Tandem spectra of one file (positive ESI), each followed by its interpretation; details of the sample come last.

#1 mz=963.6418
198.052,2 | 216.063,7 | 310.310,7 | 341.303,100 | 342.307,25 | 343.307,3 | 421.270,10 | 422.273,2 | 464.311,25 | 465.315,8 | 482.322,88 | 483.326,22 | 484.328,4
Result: The ion is C46H97N2O14P2+. Eluted at 6.4 min.
Assigned peaks: 341.303: C21H41O3+; 310.310: C20H40NO+; 216.063: C5H15NO6P+

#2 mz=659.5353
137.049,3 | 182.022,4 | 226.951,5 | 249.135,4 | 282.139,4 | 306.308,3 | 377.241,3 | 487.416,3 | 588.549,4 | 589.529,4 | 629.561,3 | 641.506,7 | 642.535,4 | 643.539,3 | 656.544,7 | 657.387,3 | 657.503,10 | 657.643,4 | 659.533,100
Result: No annotation. Eluted at 9.6 min.

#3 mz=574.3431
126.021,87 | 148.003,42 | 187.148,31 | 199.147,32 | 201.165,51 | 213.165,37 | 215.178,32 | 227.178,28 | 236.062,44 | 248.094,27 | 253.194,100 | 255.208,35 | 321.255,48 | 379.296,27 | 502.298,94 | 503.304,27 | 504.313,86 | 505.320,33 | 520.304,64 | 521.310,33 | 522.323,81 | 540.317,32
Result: Level 3: C29H51NO8S | [M+H]+ | CC(CCC(O)C(C)C(=O)NCCS(=O)(=O)O)C1CCC2C3C(O)CC4CC(O)CCC4(C)C3CC(O)C12C or isomer. Eluted at 5.5 min.
Assigned peaks: 521.310: C26H49O8S+ loss of C3H3N; 502.298: C29H44NO4S+ loss of H8O4; 253.194: C19H25+; 227.178: C17H23+; 215.178: C16H23+; 199.147: C15H19+; 187.148: C14H19+; 126.021: C2H8NO3S+

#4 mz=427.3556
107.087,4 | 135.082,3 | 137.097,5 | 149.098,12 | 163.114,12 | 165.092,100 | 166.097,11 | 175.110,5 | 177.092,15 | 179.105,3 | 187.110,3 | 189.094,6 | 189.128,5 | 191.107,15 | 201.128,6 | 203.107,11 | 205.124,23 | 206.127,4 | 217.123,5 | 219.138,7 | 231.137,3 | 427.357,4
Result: The ion is C29H47O2+. This ion alone may not settle the call. Eluted at 7.4 min.
Assigned peaks: 427.357: precursor; 219.138: C14H19O2+; 217.123: C14H17O2+; 205.124: C13H17O2+; 203.107: C13H15O2+; 201.128: C14H17O+; 191.107: C12H15O2+; 189.128: C13H17O+; 177.092: C11H13O2+; 175.110: C12H15O+; 165.092: C10H13O2+; 137.097: C9H13O+; 107.087: C8H11+

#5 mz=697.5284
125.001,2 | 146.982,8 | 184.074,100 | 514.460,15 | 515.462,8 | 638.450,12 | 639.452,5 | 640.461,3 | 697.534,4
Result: The ion is C37H75N2NaO6P+. Eluted at 8.5 min.
Assigned peaks: 697.534: precursor; 638.450: C34H66NNaO6P+ loss of C3H9N; 146.982: C2H5NaO4P+

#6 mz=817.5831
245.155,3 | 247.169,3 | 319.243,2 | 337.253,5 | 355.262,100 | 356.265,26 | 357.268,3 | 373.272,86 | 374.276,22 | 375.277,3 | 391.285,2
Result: The ion is C48H81O10+. Likely class: Steroids and steroid derivatives. Eluted at 4.9 min.
Assigned peaks: 373.272: C24H37O3+; 355.262: C24H35O2+; 337.253: C24H33O+
Structure candidates for C24H40O5 [2M+H]+, most likely first: cholic acid, CC(CCC(=O)O)C1CCC2C3C(O)CC4CC(O)CCC4(C)C3CC(O)C12C 30%; none of these 70%

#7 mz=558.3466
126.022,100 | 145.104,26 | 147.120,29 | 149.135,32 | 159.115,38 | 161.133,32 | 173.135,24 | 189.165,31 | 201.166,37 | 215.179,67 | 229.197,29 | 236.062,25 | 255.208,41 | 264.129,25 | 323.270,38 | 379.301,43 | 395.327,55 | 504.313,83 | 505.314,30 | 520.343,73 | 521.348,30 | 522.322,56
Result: Likely formula C29H51NO7S ([M+H]+, ion C29H52NO7S+). Likely class: Steroids and steroid derivatives. Eluted at 5.8 min.
Assigned peaks: 522.322: C29H48NO5S+ loss of 2 H2O; 504.313: C29H46NO4S+ loss of 3 H2O; 395.327: C28H43O+; 264.129: C11H22NO4S+; 255.208: C19H27+; 215.179: C16H23+; 189.165: C14H21+; 173.135: C10H21S+; 161.133: C12H17+; 147.120: C8H19S+; 145.104: C8H17S+; 126.022: C2H8NO3S+

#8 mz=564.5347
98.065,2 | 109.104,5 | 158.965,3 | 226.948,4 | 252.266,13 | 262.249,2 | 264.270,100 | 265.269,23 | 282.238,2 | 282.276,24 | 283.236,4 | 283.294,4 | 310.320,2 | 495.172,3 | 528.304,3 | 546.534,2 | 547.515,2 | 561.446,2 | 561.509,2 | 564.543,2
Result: Fragments are those of a ceramide. Mass fits Cer 18:1;O2/18:1, C36H69NO3, as [M+H]+. Eluted at 9.4 min.
Assigned peaks: 264.270: C18H34N+

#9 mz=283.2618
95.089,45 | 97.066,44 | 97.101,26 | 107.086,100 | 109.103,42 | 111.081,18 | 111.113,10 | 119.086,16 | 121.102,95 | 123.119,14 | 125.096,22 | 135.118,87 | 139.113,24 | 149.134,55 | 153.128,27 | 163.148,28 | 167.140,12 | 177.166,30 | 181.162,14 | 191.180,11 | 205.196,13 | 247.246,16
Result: Likely formula C18H34O2 ([M+H]+, ion C18H35O2+). Eluted at 7.6 min.
Assigned peaks: 205.196: C15H25+ loss of C3H10O2; 153.128: C10H17O+; 149.134: C11H17+; 139.113: C9H15O+; 135.118: C10H15+; 125.096: C8H13O+; 121.102: C9H13+; 119.086: C9H11+; 111.081: C7H11O+; 107.086: C8H11+; 97.101: C7H13+; 97.066: C6H9O+

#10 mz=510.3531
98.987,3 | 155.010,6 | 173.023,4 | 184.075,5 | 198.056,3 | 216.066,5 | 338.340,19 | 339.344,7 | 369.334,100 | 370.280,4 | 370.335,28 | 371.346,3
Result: Level 3: LPE 20:0 | C25H52NO7P | [M+H]+. Eluted at 6.9 min.
Assigned peaks: 369.334: C23H45O3+; 338.340: C22H44NO+; 155.010: C3H8O5P+

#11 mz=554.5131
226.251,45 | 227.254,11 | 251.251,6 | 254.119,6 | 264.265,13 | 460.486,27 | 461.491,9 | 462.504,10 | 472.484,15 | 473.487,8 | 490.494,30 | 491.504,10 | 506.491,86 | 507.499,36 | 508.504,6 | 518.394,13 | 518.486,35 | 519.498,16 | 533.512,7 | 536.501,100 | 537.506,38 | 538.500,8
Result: Likely formula C34H67NO4 ([M+H]+, ion C34H68NO4+). Likely class: Sphingolipids. Eluted at 8.1 min.
Assigned peaks: 536.501: C34H66NO3+ loss of H2O; 506.491: C33H64NO2+ loss of CH4O2; 490.494: C33H64NO+ loss of CH2O2 + H2O; 472.484: C33H62N+ loss of CH6O4; 462.504: C32H64N+ loss of C2H4O4; 460.486: C32H62N+ loss of C2H6O4; 226.251: C15H32N+

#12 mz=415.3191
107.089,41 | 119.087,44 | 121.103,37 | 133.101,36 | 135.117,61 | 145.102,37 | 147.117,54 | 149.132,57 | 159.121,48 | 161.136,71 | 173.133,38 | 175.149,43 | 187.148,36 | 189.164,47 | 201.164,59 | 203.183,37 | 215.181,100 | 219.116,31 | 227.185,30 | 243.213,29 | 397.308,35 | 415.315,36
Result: Likely formula C27H46O5 ([M+H-2H2O]+, ion C27H43O3+). Likely class: Steroids and steroid derivatives. Eluted at 5.6 min.
Assigned peaks: 397.308: C27H41O2+ loss of H2O; 243.213: C18H27+; 219.116: C17H15+; 215.181: C16H23+; 201.164: C15H21+; 189.164: C14H21+; 187.148: C14H19+; 175.149: C13H19+; 173.133: C13H17+; 149.132: C11H17+; 147.117: C11H15+; 145.102: C11H13+; 135.117: C10H15+; 133.101: C10H13+; 121.103: C9H13+; 119.087: C9H11+

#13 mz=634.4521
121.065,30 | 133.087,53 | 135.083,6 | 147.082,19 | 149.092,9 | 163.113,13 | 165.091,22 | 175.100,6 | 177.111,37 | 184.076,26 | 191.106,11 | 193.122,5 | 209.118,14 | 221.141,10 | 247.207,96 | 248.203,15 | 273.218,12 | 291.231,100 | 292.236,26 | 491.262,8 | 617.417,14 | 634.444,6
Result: The ion is C33H64NO10+. Likely class: Phenol ethers. Eluted at 6.5 min.
Assigned peaks: 291.231: C19H31O2+; 248.203: C16H26NO+; 247.207: C17H27O+; 209.118: C12H17O3+; 193.122: C12H17O2+; 191.106: C12H15O2+; 184.076: C12H10NO+; 177.111: C8H17O4+; 165.091: C10H13O2+; 163.113: C11H15O+; 147.082: C10H11O+; 133.087: C6H13O3+; 121.065: C8H9O+

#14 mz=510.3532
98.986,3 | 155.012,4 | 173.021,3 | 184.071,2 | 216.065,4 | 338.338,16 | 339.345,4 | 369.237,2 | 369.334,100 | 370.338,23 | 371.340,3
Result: lysophosphatidylethanolamine; LPE 20:0; C25H52NO7P; [M+H]+. Eluted at 6.8 min.
Assigned peaks: 369.334: C23H45O3+

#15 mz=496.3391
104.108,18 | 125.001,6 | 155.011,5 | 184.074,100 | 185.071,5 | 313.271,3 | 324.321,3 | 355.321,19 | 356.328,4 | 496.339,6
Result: The ion is C24H51NO7P+. Likely class: Glycerophospholipids. Eluted at 6.5 min.
Assigned peaks: 496.339: precursor; 355.321: C22H43O3+; 155.011: C3H8O5P+; 125.001: C2H6O4P+; 104.108: C5H14NO+

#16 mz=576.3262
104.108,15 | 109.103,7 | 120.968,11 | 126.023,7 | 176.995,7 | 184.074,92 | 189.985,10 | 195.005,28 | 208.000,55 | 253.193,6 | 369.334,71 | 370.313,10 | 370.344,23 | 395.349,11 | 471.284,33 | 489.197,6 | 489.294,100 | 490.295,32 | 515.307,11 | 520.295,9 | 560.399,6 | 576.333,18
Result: The ion is C26H52NNaO9P+. Likely class: Glycerophospholipids. This ion alone may not settle the call. Eluted at 7.1 min.
Assigned peaks: 576.333: precursor; 370.344: C24H45NNa+; 370.313: C25H40NO+; 369.334: C23H45O3+; 120.968: C2H2O4P+; 104.108: C5H14NO+

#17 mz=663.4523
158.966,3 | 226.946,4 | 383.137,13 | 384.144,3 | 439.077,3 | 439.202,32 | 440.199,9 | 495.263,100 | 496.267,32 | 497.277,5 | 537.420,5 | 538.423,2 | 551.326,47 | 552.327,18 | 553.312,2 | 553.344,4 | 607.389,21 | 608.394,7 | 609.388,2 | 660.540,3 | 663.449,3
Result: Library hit: Tris(2,4-di-tert-butylphenyl)phosphate; C42H63O4P; [M+H]+; CC(C)(C)c1ccc(OP(=O)(Oc2ccc(C(C)(C)C)cc2C(C)(C)C)Oc2ccc(C(C)(C)C)cc2C(C)(C)C)c(C(C)(C)C)c1. Eluted at 9.8 min.
Assigned peaks: 663.449: precursor; 607.389: C38H56O4P+ loss of C4H8; 551.326: C34H48O4P+; 497.277: C30H42O4P+; 495.263: C30H40O4P+; 439.202: C26H32O4P+; 383.137: C22H24O4P+

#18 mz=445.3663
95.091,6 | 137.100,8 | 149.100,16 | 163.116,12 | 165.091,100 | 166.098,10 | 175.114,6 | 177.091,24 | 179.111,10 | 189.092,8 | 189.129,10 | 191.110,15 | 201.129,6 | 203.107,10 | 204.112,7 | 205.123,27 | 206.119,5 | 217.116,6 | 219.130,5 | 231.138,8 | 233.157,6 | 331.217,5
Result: The ion is C29H49O3+. Likely class: Prenol lipids. Eluted at 7.5 min.
Assigned peaks: 231.138: C15H19O2+; 205.123: C13H17O2+; 203.107: C13H15O2+; 201.129: C14H17O+; 189.129: C13H17O+; 189.092: C12H13O2+; 177.091: C11H13O2+; 175.114: C12H15O+; 165.091: C10H13O2+

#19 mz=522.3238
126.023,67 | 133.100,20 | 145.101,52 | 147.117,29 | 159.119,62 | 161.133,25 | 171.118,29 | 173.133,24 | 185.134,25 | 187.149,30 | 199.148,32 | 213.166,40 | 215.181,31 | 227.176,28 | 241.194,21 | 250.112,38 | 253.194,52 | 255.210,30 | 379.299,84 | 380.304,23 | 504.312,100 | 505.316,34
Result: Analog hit: taurohyocholic acid | CC(CCC(=O)NCCS(=O)(=O)O)C1CCC2C3C(O)C(O)C4CC(O)CCC4(C)C3CCC12C | [M+H-2H2O]+ | delta +42.0470 | +C3H6. Ion formula C29H48NO5S+. The scaffold is a hypothesis. Eluted at 4.7 min.
Assigned peaks: 504.312: C29H46NO4S+ loss of H2O; 255.210: C19H27+; 253.194: C19H25+; 250.112: C10H20NO4S+; 241.194: C18H25+; 199.148: C15H19+; 187.149: C14H19+; 185.134: C14H17+; 173.133: C13H17+; 171.118: C13H15+; 161.133: C12H17+; 159.119: C9H19S+; 147.117: C11H15+; 145.101: C11H13+; 133.100: C10H13+; 126.023: C2H8NO3S+

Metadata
Source given for the study: animalia
Instrument: maXis
Preparation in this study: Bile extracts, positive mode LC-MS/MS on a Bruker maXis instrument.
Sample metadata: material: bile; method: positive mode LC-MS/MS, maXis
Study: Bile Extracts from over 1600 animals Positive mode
Tags: Bile Acids, Animals, Bile Salts
